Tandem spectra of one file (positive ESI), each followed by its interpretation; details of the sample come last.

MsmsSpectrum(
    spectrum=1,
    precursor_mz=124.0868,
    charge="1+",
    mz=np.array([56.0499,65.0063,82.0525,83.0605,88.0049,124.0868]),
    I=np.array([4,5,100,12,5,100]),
    assignment=["C3H6N+ loss of C3H4N2","","","C4H7N2+ loss of C2H3N","","C6H10N3+ precursor"]
)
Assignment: Ion C6H10N3+, likely [M+H]+ of C6H9N3; structure open. Estimated probability 0.91. RT 903 s.
Possible structures for C6H9N3 [M+H]+ (probability): N-(3H-pyridazin-2-ylmethyl)methanimine, C=NCN1CC=CC=N1, p=20% | 1-methyldiazepin-4-amine, CN1C=CC=C(N)C=N1, p=5% | 5-methyl-6,7-dihydroimidazo[1,2-b]pyrazole, CN1CCc2nccn21, p=3% | other, p=72%

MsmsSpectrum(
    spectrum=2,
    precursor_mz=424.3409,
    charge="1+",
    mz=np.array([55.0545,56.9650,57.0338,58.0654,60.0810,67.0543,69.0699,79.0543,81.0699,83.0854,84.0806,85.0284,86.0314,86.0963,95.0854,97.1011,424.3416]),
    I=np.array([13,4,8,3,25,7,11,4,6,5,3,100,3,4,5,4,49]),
    assignment=["C4H7+","","C3H5O+","","C3H10N+","C5H7+","C5H9+","C6H7+","C6H9+","C6H11+","","C4H5O2+","","","C7H11+","","C25H46NO4+ precursor"]
)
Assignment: Ion formula C25H46NO4+; adduct and structure open. Class: Fatty Acyls. Estimated probability 1.00. RT 906 s.

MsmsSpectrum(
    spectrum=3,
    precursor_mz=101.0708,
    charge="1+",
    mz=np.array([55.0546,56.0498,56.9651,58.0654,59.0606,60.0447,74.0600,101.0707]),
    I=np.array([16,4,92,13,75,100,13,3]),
    assignment=["","C3H6N+ loss of CH3NO","","C3H8N+ loss of HNCO","C2H7N2+ loss of C2H2O","C2H6NO+ loss of C2H3N","C3H8NO+ loss of HCN","C4H9N2O+ precursor"]
)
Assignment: Ion formula C4H9N2O+; adduct and structure open. Estimated probability 0.95. RT 917 s.

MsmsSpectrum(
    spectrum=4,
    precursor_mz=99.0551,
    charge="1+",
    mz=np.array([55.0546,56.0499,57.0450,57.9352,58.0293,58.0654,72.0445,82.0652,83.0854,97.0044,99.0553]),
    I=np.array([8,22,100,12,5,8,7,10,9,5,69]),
    assignment=["","C3H6N+ loss of HNCO","C2H5N2+ loss of C2H2O","","C2H4NO+ loss of C2H3N","","C3H6NO+ loss of HCN","","","","C4H7N2O+ precursor"]
)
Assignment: Ion C4H7N2O+, likely [M+H]+ of C4H6N2O; structure open. Estimated probability 0.91. RT 917 s.
Possible structures (probability): N-cyano-N-methylacetamide, CC(=O)N(C)C#N as [M+H]+, p=6% | CC(=O)NNC(C)=O as [M+H-H2O]+, p=6% | other, p=88%

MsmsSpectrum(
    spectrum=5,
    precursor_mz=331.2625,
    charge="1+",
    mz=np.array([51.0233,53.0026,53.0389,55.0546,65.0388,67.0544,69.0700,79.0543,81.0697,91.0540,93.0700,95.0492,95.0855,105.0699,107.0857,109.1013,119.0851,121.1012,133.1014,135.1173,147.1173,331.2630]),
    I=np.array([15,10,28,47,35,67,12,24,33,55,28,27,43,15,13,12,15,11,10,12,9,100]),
    assignment=["C4H3+","C3HO+","C4H5+","C4H7+","C5H5+","C5H7+","C5H9+","C6H7+","C6H9+","C7H7+","C7H9+","C6H7O+","C7H11+","C8H9+","C8H11+","C8H13+","C9H11+","C9H13+","C10H13+ loss of C12H22O2","C10H15+ loss of C12H20O2","C11H15+ loss of C11H20O2","C22H35O2+ precursor"]
)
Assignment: Ion formula C22H35O2+; adduct and structure open. Estimated probability 1.00. RT 909 s.

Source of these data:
Sample origin: Homo sapiens
MS platform: Q Exactive
Clinical group: first episode psychosis
Material: plasma
Data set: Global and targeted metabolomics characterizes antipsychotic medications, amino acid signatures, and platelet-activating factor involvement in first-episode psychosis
